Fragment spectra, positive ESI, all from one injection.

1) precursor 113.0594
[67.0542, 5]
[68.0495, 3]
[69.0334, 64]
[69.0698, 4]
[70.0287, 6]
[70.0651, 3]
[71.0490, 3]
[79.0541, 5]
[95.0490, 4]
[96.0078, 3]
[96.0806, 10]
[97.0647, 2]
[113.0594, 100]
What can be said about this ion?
Ion formula C6H9O2+; adduct and structure open. Confidence 1.00. Retention 3.8 min.
Peaks:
- m/z 67.0542 C5H7+ (loss of CH2O2)
- m/z 69.0334 C4H5O+ (loss of C2H4O)
- m/z 69.0698 C5H9+ (loss of CO2)
- m/z 71.0490 C4H7O+ (loss of C2H2O)
- m/z 95.0490 C6H7O+ (loss of H2O)
- m/z 113.0594 C6H9O2+ precursor
Structure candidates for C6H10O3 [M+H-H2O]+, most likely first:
- 0.39 (Hydroxyethyl)methacrylate, C=C(C)C(=O)OCCO
- 0.61 something else

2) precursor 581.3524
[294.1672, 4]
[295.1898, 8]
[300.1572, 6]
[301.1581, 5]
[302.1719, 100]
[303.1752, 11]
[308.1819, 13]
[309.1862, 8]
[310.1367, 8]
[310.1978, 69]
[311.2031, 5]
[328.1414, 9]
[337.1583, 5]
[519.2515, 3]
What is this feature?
No confident match or formula. Retention 3.8 min.

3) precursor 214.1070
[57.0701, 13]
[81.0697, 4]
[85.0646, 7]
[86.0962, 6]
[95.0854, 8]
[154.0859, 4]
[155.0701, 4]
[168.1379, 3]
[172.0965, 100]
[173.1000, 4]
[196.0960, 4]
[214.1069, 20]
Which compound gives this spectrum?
Ion formula C10H16NO4+; adduct and structure open. Confidence 1.00. Retention 3.9 min.
Peaks:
- m/z 57.0701 C4H9+ (loss of C6H7NO4)
- m/z 81.0697 C6H9+ (loss of C4H7NO4)
- m/z 85.0646 C5H9O+ (loss of C5H7NO3)
- m/z 86.0962 C5H12N+ (loss of C5H4O4)
- m/z 95.0854 C7H11+ (loss of C3H5NO4)
- m/z 172.0965 C8H14NO3+ (loss of C2H2O)
- m/z 214.1069 C10H16NO4+ precursor

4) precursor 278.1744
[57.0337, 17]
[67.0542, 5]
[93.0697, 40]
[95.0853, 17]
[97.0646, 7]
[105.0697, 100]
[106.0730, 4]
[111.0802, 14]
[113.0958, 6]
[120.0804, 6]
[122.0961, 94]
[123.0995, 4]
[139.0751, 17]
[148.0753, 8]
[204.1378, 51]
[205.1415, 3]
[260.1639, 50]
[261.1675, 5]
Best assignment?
Ion C16H24NO3+, likely [M+H]+ of C16H23NO3; structure open. Confidence 0.90. Retention 3.7 min.
Peaks:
- m/z 57.0337 C3H5O+
- m/z 67.0542 C5H7+
- m/z 93.0697 C7H9+ (loss of C9H15NO3)
- m/z 95.0853 C7H11+ (loss of C9H13NO3)
- m/z 97.0646 C6H9O+ (loss of C10H15NO2)
- m/z 105.0697 C8H9+ (loss of C8H15NO3)
- m/z 111.0802 C7H11O+ (loss of C9H13NO2)
- m/z 113.0958 C7H13O+ (loss of C9H11NO2)
- m/z 120.0804 C8H10N+ (loss of C8H14O3)
- m/z 122.0961 C8H12N+ (loss of C8H12O3)
- m/z 139.0751 C8H11O2+ (loss of C8H13NO)
- m/z 148.0753 C9H10NO+ (loss of C7H14O2)
- m/z 204.1378 C13H18NO+ (loss of C3H6O2)
- m/z 260.1639 C16H22NO2+ (loss of H2O)

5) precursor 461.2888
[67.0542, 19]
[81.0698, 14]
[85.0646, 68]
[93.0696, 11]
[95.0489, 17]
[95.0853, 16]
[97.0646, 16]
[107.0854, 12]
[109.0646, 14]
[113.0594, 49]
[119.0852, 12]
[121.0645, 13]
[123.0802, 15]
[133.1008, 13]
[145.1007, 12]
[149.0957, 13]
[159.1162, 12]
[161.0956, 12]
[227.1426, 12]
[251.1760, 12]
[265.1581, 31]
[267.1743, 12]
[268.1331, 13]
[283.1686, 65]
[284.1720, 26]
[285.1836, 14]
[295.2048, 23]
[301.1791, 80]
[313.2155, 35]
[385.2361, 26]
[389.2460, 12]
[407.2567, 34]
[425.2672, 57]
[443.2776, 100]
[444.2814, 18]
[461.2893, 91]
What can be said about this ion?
Ion formula C27H41O6+; adduct and structure open. Confidence 1.00. Retention 4.1 min.
Peaks:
- m/z 67.0542 C5H7+
- m/z 81.0698 C6H9+
- m/z 85.0646 C5H9O+
- m/z 93.0696 C7H9+
- m/z 95.0489 C6H7O+
- m/z 95.0853 C7H11+
- m/z 97.0646 C6H9O+
- m/z 107.0854 C8H11+
- m/z 109.0646 C7H9O+
- m/z 113.0594 C6H9O2+
- m/z 119.0852 C9H11+
- m/z 121.0645 C8H9O+
- m/z 123.0802 C8H11O+
- m/z 133.1008 C10H13+
- m/z 145.1007 C11H13+
- m/z 149.0957 C10H13O+
- m/z 159.1162 C12H15+
- m/z 161.0956 C11H13O+
- m/z 227.1426 C16H19O+
- m/z 267.1743 C19H23O+ (loss of C8H18O5)
- m/z 283.1686 C19H23O2+ (loss of C8H18O4)
- m/z 285.1836 C19H25O2+ (loss of C8H16O4)
- m/z 295.2048 C21H27O+ (loss of C6H14O5)
- m/z 301.1791 C19H25O3+ (loss of C8H16O3)
- m/z 313.2155 C21H29O2+ (loss of C6H12O4)
- m/z 385.2361 C24H33O4+ (loss of C3H8O2)
- m/z 389.2460 C27H33O2+ (loss of H8O4)
- m/z 407.2567 C27H35O3+ (loss of 3 H2O)
- m/z 425.2672 C27H37O4+ (loss of 2 H2O)
- m/z 443.2776 C27H39O5+ (loss of H2O)
- m/z 461.2893 C27H41O6+ precursor

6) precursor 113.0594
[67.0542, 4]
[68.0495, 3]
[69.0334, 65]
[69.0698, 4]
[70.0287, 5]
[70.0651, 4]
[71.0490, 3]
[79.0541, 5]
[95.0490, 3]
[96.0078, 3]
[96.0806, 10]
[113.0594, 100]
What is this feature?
Ion formula C6H9O2+; adduct and structure open. Confidence 1.00. Retention 4.0 min.
Peaks:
- m/z 67.0542 C5H7+ (loss of CH2O2)
- m/z 69.0334 C4H5O+ (loss of C2H4O)
- m/z 69.0698 C5H9+ (loss of CO2)
- m/z 71.0490 C4H7O+ (loss of C2H2O)
- m/z 95.0490 C6H7O+ (loss of H2O)
- m/z 113.0594 C6H9O2+ precursor
Structure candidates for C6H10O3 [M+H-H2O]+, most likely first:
- 0.39 (Hydroxyethyl)methacrylate, C=C(C)C(=O)OCCO
- 0.61 something else

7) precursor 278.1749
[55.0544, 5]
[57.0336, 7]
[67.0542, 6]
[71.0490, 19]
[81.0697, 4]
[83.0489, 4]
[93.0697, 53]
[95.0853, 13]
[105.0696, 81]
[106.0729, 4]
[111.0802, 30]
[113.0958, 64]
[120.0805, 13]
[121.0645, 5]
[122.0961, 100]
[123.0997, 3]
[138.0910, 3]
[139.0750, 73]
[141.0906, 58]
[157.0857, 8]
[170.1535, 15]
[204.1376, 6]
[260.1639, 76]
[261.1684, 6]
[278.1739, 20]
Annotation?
Ion C16H24NO3+, likely [M+H]+ of C16H23NO3; structure open. Confidence 0.89. Retention 4.0 min.
Peaks:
- m/z 55.0544 C4H7+
- m/z 57.0336 C3H5O+
- m/z 67.0542 C5H7+
- m/z 71.0490 C4H7O+
- m/z 93.0697 C7H9+ (loss of C9H15NO3)
- m/z 95.0853 C7H11+ (loss of C9H13NO3)
- m/z 105.0696 C8H9+ (loss of C8H15NO3)
- m/z 111.0802 C7H11O+ (loss of C9H13NO2)
- m/z 113.0958 C7H13O+ (loss of C9H11NO2)
- m/z 120.0805 C8H10N+ (loss of C8H14O3)
- m/z 121.0645 C8H9O+ (loss of C8H15NO2)
- m/z 122.0961 C8H12N+ (loss of C8H12O3)
- m/z 139.0750 C8H11O2+ (loss of C8H13NO)
- m/z 141.0906 C8H13O2+ (loss of C8H11NO)
- m/z 157.0857 C8H13O3+ (loss of C8H11N)
- m/z 170.1535 C10H20NO+ (loss of C6H4O2)
- m/z 204.1376 C13H18NO+ (loss of C3H6O2)
- m/z 260.1639 C16H22NO2+ (loss of H2O)
- m/z 278.1739 C16H24NO3+ precursor

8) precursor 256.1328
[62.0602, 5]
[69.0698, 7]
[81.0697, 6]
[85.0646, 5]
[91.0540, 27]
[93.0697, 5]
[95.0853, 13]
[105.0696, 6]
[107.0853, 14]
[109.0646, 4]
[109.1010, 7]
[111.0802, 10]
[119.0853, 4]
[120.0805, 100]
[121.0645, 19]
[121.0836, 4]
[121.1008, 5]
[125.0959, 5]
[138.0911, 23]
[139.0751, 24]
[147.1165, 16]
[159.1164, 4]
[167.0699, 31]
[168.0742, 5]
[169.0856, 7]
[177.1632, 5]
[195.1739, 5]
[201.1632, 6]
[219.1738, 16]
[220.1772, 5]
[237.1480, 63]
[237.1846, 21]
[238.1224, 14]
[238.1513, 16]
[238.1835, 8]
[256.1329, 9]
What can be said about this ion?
Ion C16H18NO2+, likely [M+H]+ of C16H17NO2; structure open. Confidence 0.92. Retention 4.2 min.
Peaks:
- m/z 62.0602 C2H8NO+ (loss of C14H10O)
- m/z 69.0698 C5H9+ (loss of C11H9NO2)
- m/z 81.0697 C6H9+ (loss of C10H9NO2)
- m/z 85.0646 C5H9O+ (loss of C11H9NO)
- m/z 91.0540 C7H7+ (loss of C9H11NO2)
- m/z 93.0697 C7H9+ (loss of C9H9NO2)
- m/z 95.0853 C7H11+ (loss of C9H7NO2)
- m/z 105.0696 C8H9+ (loss of C8H9NO2)
- m/z 107.0853 C8H11+ (loss of C8H7NO2)
- m/z 109.0646 C7H9O+ (loss of C9H9NO)
- m/z 109.1010 C8H13+ (loss of C8H5NO2)
- m/z 111.0802 C7H11O+ (loss of C9H7NO)
- m/z 119.0853 C9H11+ (loss of C7H7NO2)
- m/z 120.0805 C8H10N+ (loss of C8H8O2)
- m/z 121.0645 C8H9O+ (loss of C8H9NO)
- m/z 125.0959 C8H13O+ (loss of C8H5NO)
- m/z 138.0911 C8H12NO+ (loss of C8H6O)
- m/z 139.0751 C8H11O2+ (loss of C8H7N)
- m/z 147.1165 C11H15+ (loss of C5H3NO2)
- m/z 159.1164 C12H15+ (loss of C4H3NO2)
- m/z 238.1224 C16H16NO+ (loss of H2O)
- m/z 256.1329 C16H18NO2+ precursor

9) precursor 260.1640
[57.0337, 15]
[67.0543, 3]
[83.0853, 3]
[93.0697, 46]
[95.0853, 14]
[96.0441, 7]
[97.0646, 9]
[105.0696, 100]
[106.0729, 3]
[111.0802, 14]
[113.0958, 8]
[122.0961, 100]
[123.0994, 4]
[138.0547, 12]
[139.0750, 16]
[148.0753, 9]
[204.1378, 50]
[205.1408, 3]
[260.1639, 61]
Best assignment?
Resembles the [M+H]+ spectrum of FA 9:2;O amide of phenethylamine (m/z 274.1802); the precursor differs by -CH2. Likely C16H21NO2, observed as [M+H]+. Reads as one CH2 fewer (demethylated form or lower homolog). The scaffold is a hypothesis. Possibly an in-source product of scan 4. Retention 3.7 min.
Peaks:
- m/z 57.0337 C3H5O+
- m/z 67.0543 C5H7+ (loss of C11H15NO2)
- m/z 93.0697 C7H9+ (loss of C9H13NO2)
- m/z 95.0853 C7H11+ (loss of C9H11NO2)
- m/z 97.0646 C6H9O+ (loss of C10H13NO)
- m/z 105.0696 C8H9+ (loss of C8H13NO2)
- m/z 111.0802 C7H11O+ (loss of C9H11NO)
- m/z 122.0961 C8H12N+ (loss of C8H10O2)
- m/z 139.0750 C8H11O2+ (loss of C8H11N)
- m/z 148.0753 C9H10NO+ (loss of C7H12O)
- m/z 204.1378 C13H18NO+ (loss of C3H4O)
- m/z 260.1639 C16H22NO2+ precursor

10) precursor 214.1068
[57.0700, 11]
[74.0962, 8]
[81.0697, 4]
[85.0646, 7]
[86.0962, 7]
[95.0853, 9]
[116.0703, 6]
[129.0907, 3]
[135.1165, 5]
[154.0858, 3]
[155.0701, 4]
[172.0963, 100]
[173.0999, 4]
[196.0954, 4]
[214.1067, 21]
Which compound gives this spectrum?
Ion formula C10H16NO4+; adduct and structure open. Confidence 1.00. Retention 3.8 min.
Peaks:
- m/z 57.0700 C4H9+ (loss of C6H7NO4)
- m/z 74.0962 C4H12N+ (loss of C6H4O4)
- m/z 81.0697 C6H9+ (loss of C4H7NO4)
- m/z 85.0646 C5H9O+ (loss of C5H7NO3)
- m/z 86.0962 C5H12N+ (loss of C5H4O4)
- m/z 95.0853 C7H11+ (loss of C3H5NO4)
- m/z 116.0703 C5H10NO2+ (loss of C5H6O2)
- m/z 172.0963 C8H14NO3+ (loss of C2H2O)
- m/z 214.1067 C10H16NO4+ precursor

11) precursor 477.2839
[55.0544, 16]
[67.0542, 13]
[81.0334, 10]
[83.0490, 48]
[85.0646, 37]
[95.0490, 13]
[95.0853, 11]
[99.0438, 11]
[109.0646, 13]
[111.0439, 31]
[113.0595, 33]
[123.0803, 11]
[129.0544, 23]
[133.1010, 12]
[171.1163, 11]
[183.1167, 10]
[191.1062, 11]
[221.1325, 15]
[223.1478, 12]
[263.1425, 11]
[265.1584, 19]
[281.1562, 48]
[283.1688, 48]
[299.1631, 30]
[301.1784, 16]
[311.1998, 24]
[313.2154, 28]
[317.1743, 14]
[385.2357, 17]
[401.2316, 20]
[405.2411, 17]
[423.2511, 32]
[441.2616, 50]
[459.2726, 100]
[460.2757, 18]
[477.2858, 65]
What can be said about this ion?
Ion formula C27H41O7+; adduct and structure open. Confidence 1.00. Retention 4.1 min.
Peaks:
- m/z 55.0544 C4H7+
- m/z 67.0542 C5H7+
- m/z 81.0334 C5H5O+
- m/z 83.0490 C5H7O+
- m/z 85.0646 C5H9O+
- m/z 95.0490 C6H7O+
- m/z 95.0853 C7H11+
- m/z 99.0438 C5H7O2+
- m/z 109.0646 C7H9O+
- m/z 111.0439 C6H7O2+
- m/z 113.0595 C6H9O2+
- m/z 123.0803 C8H11O+
- m/z 129.0544 C6H9O3+
- m/z 133.1010 C10H13+
- m/z 171.1163 C13H15+
- m/z 183.1167 C14H15+
- m/z 191.1062 C12H15O2+
- m/z 221.1325 C17H17+
- m/z 223.1478 C17H19+
- m/z 283.1688 C19H23O2+ (loss of C8H18O5)
- m/z 299.1631 C19H23O3+ (loss of C8H18O4)
- m/z 301.1784 C19H25O3+ (loss of C8H16O4)
- m/z 311.1998 C21H27O2+ (loss of C6H14O5)
- m/z 313.2154 C21H29O2+ (loss of C6H12O5)
- m/z 317.1743 C19H25O4+ (loss of C8H16O3)
- m/z 385.2357 C24H33O4+ (loss of C3H8O3)
- m/z 401.2316 C24H33O5+ (loss of C3H8O2)
- m/z 405.2411 C27H33O3+ (loss of H8O4)
- m/z 423.2511 C27H35O4+ (loss of 3 H2O)
- m/z 441.2616 C27H37O5+ (loss of 2 H2O)
- m/z 459.2726 C27H39O6+ (loss of H2O)
- m/z 477.2858 C27H41O7+ precursor

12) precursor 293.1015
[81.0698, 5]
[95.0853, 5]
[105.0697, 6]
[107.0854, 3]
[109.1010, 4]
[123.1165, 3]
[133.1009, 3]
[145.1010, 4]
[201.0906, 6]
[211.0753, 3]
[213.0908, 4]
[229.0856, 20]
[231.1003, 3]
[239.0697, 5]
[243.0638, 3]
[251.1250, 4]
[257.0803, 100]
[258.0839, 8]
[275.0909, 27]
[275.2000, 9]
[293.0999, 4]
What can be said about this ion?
[M+H]+ of C15H16O6. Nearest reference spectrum Altenuene, COc1cc(O)c2c(c1)C1=CC(O)C(O)CC1(C)OC2=O; the fit is partial, so an isomer is as likely. Retention 3.9 min.
Peaks:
- m/z 201.0906 C13H13O2+ (loss of C2H4O4)
- m/z 211.0753 C14H11O2+ (loss of CH6O4)
- m/z 213.0908 C14H13O2+ (loss of CH4O4)
- m/z 229.0856 C14H13O3+ (loss of CH2O2 + H2O)
- m/z 231.1003 C14H15O3+ (loss of CH2O3)
- m/z 239.0697 C15H11O3+ (loss of 3 H2O)
- m/z 257.0803 C15H13O4+ (loss of 2 H2O)
- m/z 275.0909 C15H15O5+ (loss of H2O)
- m/z 293.0999 C15H17O6+ precursor

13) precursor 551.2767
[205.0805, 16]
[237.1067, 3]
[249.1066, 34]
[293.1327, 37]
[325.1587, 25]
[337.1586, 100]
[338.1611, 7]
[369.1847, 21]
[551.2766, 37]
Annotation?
No annotation. Retention 3.8 min.

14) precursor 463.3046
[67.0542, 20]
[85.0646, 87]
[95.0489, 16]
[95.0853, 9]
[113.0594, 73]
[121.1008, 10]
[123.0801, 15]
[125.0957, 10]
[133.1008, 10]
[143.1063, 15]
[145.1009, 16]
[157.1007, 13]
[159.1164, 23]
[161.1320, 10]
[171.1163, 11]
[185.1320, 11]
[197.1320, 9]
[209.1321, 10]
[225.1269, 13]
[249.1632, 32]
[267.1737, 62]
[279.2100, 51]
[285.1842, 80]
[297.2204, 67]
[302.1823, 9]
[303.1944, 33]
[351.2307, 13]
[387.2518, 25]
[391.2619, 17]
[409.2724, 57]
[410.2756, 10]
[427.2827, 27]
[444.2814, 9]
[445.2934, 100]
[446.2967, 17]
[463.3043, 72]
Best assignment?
Ion formula C27H43O6+; adduct and structure open. Confidence 1.00. Retention 4.1 min.
Peaks:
- m/z 67.0542 C5H7+
- m/z 85.0646 C5H9O+
- m/z 95.0489 C6H7O+
- m/z 95.0853 C7H11+
- m/z 113.0594 C6H9O2+
- m/z 123.0801 C8H11O+
- m/z 125.0957 C8H13O+
- m/z 133.1008 C10H13+
- m/z 143.1063 C8H15O2+
- m/z 145.1009 C11H13+
- m/z 157.1007 C12H13+
- m/z 159.1164 C12H15+
- m/z 161.1320 C12H17+
- m/z 171.1163 C13H15+
- m/z 185.1320 C14H17+
- m/z 197.1320 C15H17+
- m/z 209.1321 C16H17+
- m/z 225.1269 C16H17O+
- m/z 249.1632 C19H21+
- m/z 285.1842 C19H25O2+ (loss of C8H18O4)
- m/z 297.2204 C21H29O+ (loss of C6H14O5)
- m/z 303.1944 C19H27O3+ (loss of C8H16O3)
- m/z 351.2307 C24H31O2+ (loss of C3H12O4)
- m/z 387.2518 C24H35O4+ (loss of C3H8O2)
- m/z 391.2619 C27H35O2+ (loss of H8O4)
- m/z 409.2724 C27H37O3+ (loss of 3 H2O)
- m/z 427.2827 C27H39O4+ (loss of 2 H2O)
- m/z 445.2934 C27H41O5+ (loss of H2O)
- m/z 463.3043 C27H43O6+ precursor

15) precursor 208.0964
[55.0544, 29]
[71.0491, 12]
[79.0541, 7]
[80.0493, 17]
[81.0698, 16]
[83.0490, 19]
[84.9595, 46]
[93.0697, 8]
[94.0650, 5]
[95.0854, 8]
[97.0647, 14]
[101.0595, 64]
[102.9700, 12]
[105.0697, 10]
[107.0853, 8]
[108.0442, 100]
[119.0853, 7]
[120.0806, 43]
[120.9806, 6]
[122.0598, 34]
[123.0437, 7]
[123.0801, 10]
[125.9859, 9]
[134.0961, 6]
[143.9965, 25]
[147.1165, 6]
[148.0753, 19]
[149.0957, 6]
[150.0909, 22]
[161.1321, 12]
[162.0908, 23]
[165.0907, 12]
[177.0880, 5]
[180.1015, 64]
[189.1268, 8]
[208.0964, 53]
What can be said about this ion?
Ion formula C11H14NO3+; adduct and structure open. Confidence 0.99. Retention 3.9 min.
Peaks:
- m/z 55.0544 C4H7+ (loss of C7H7NO3)
- m/z 71.0491 C4H7O+ (loss of C7H7NO2)
- m/z 79.0541 C6H7+ (loss of C5H7NO3)
- m/z 80.0493 C5H6N+ (loss of C6H8O3)
- m/z 81.0698 C6H9+ (loss of C5H5NO3)
- m/z 83.0490 C5H7O+ (loss of C6H7NO2)
- m/z 93.0697 C7H9+ (loss of C4H5NO3)
- m/z 94.0650 C6H8N+ (loss of C5H6O3)
- m/z 95.0854 C7H11+ (loss of C4H3NO3)
- m/z 97.0647 C6H9O+ (loss of C5H5NO2)
- m/z 101.0595 C5H9O2+ (loss of C6H5NO)
- m/z 105.0697 C8H9+ (loss of C3H5NO3)
- m/z 107.0853 C8H11+ (loss of C3H3NO3)
- m/z 108.0442 C6H6NO+ (loss of C5H8O2)
- m/z 119.0853 C9H11+ (loss of C2H3NO3)
- m/z 120.0806 C8H10N+ (loss of C3H4O3)
- m/z 122.0598 C7H8NO+ (loss of C4H6O2)
- m/z 123.0437 C7H7O2+ (loss of C4H7NO)
- m/z 123.0801 C8H11O+ (loss of C3H3NO2)
- m/z 134.0961 C9H12N+ (loss of C2H2O3)
- m/z 148.0753 C9H10NO+ (loss of C2H4O2)
- m/z 149.0957 C10H13O+ (loss of CHNO2)
- m/z 150.0909 C9H12NO+ (loss of C2H2O2)
- m/z 162.0908 C10H12NO+ (loss of CH2O2)
- m/z 165.0907 C10H13O2+ (loss of HNCO)
- m/z 180.1015 C10H14NO2+ (loss of CO)
- m/z 208.0964 C11H14NO3+ precursor
Structure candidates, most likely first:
- 0.06 5-[2-formyl-5-(hydroxymethyl)pyrrol-1-yl]pentanoic acid, O=Cc1ccc(CO)n1CCCCC(=O)O as [M+H-H2O]+ (in silico)
- 0.06 CC(C)C1C(=O)OCc2ccc(C=O)n21 as [M+H]+
- 0.03 CC(CC(=O)O)Cn1c(C=O)ccc1CO as [M+H-H2O]+ (in silico)
- 0.85 something else

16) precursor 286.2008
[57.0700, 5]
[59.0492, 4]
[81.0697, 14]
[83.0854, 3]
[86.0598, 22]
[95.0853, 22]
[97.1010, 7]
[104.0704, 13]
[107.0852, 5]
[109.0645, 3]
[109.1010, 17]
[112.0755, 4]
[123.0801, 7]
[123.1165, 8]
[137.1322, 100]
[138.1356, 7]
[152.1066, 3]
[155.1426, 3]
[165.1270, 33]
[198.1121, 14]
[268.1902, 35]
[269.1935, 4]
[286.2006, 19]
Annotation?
Ion formula C15H28NO4+; adduct and structure open. Confidence 1.00. Retention 3.9 min.
Peaks:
- m/z 57.0700 C4H9+
- m/z 59.0492 C3H7O+
- m/z 81.0697 C6H9+
- m/z 86.0598 C4H8NO+
- m/z 95.0853 C7H11+ (loss of C8H17NO4)
- m/z 97.1010 C7H13+ (loss of C8H15NO4)
- m/z 104.0704 C4H10NO2+ (loss of C11H18O2)
- m/z 107.0852 C8H11+ (loss of C7H17NO4)
- m/z 109.1010 C8H13+ (loss of C7H15NO4)
- m/z 123.0801 C8H11O+ (loss of C7H17NO3)
- m/z 123.1165 C9H15+ (loss of C6H13NO4)
- m/z 137.1322 C10H17+ (loss of C5H11NO4)
- m/z 165.1270 C11H17O+ (loss of C4H11NO3)
- m/z 198.1121 C10H16NO3+ (loss of C5H12O)
- m/z 268.1902 C15H26NO3+ (loss of H2O)
- m/z 286.2006 C15H28NO4+ precursor

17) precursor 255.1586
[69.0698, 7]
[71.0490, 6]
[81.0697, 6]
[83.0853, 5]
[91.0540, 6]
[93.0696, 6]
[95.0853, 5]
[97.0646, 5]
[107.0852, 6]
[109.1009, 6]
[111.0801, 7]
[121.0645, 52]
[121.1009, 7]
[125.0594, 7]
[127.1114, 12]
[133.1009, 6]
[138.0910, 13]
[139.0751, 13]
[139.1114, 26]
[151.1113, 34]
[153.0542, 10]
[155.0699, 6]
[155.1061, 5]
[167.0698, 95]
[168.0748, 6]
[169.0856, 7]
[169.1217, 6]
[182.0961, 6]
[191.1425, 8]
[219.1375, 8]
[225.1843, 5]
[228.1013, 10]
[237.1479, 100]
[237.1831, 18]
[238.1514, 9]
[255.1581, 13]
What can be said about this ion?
Ion formula C14H23O4+; adduct and structure open. Confidence 0.99. Retention 4.0 min.
Peaks:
- m/z 69.0698 C5H9+ (loss of C9H14O4)
- m/z 71.0490 C4H7O+ (loss of C10H16O3)
- m/z 81.0697 C6H9+ (loss of C8H14O4)
- m/z 83.0853 C6H11+ (loss of C8H12O4)
- m/z 91.0540 C7H7+ (loss of C7H16O4)
- m/z 93.0696 C7H9+ (loss of C7H14O4)
- m/z 95.0853 C7H11+ (loss of C7H12O4)
- m/z 97.0646 C6H9O+ (loss of C8H14O3)
- m/z 107.0852 C8H11+ (loss of C6H12O4)
- m/z 109.1009 C8H13+ (loss of C6H10O4)
- m/z 111.0801 C7H11O+ (loss of C7H12O3)
- m/z 121.0645 C8H9O+ (loss of C6H14O3)
- m/z 125.0594 C7H9O2+ (loss of C7H14O2)
- m/z 127.1114 C8H15O+ (loss of C6H8O3)
- m/z 133.1009 C10H13+ (loss of C4H10O4)
- m/z 139.0751 C8H11O2+ (loss of C6H12O2)
- m/z 139.1114 C9H15O+ (loss of C5H8O3)
- m/z 151.1113 C10H15O+ (loss of C4H8O3)
- m/z 153.0542 C8H9O3+ (loss of C6H14O)
- m/z 155.0699 C8H11O3+ (loss of C6H12O)
- m/z 155.1061 C9H15O2+ (loss of C5H8O2)
- m/z 167.0698 C9H11O3+ (loss of C5H12O)
- m/z 169.0856 C9H13O3+ (loss of C5H10O)
- m/z 169.1217 C10H17O2+ (loss of C4H6O2)
- m/z 191.1425 C13H19O+ (loss of CH2O2 + H2O)
- m/z 219.1375 C14H19O2+ (loss of 2 H2O)
- m/z 237.1479 C14H21O3+ (loss of H2O)
- m/z 255.1581 C14H23O4+ precursor

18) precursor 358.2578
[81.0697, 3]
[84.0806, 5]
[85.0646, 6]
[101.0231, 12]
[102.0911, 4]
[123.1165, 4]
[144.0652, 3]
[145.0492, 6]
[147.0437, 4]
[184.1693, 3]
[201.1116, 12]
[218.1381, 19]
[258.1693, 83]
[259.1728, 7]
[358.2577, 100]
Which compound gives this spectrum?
Ion C19H36NO5+, likely [M+H]+ of C19H35NO5; structure open. Confidence 0.99. Retention 3.7 min.
Peaks:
- m/z 84.0806 C5H10N+
- m/z 85.0646 C5H9O+
- m/z 101.0231 C4H5O3+
- m/z 102.0911 C5H12NO+
- m/z 123.1165 C9H15+
- m/z 145.0492 C6H9O4+
- m/z 147.0437 C9H7O2+
- m/z 184.1693 C11H22NO+ (loss of C8H14O4)
- m/z 201.1116 C10H17O4+ (loss of C9H19NO)
- m/z 218.1381 C10H20NO4+ (loss of C9H16O)
- m/z 258.1693 C13H24NO4+ (loss of C6H12O)
- m/z 358.2577 C19H36NO5+ precursor
Structure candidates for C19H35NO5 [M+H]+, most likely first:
- 0.20 CCCCOC(=O)CCC(=O)OCCN1C(C)(C)CC(O)CC1(C)C (in silico)
- 0.03 CC(C)COC(=O)CCC(=O)OCCN1C(C)(C)CC(O)CC1(C)C (in silico)
- 0.77 something else

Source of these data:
Organism or sample type: Alternaria
MS platform: Q Exactive
Preparation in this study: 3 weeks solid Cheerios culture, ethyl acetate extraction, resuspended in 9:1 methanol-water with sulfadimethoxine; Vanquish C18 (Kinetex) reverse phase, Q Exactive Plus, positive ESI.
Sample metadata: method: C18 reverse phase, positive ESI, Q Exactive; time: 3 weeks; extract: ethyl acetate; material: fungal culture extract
Project: Chemical and Genetic Fungal Diversity
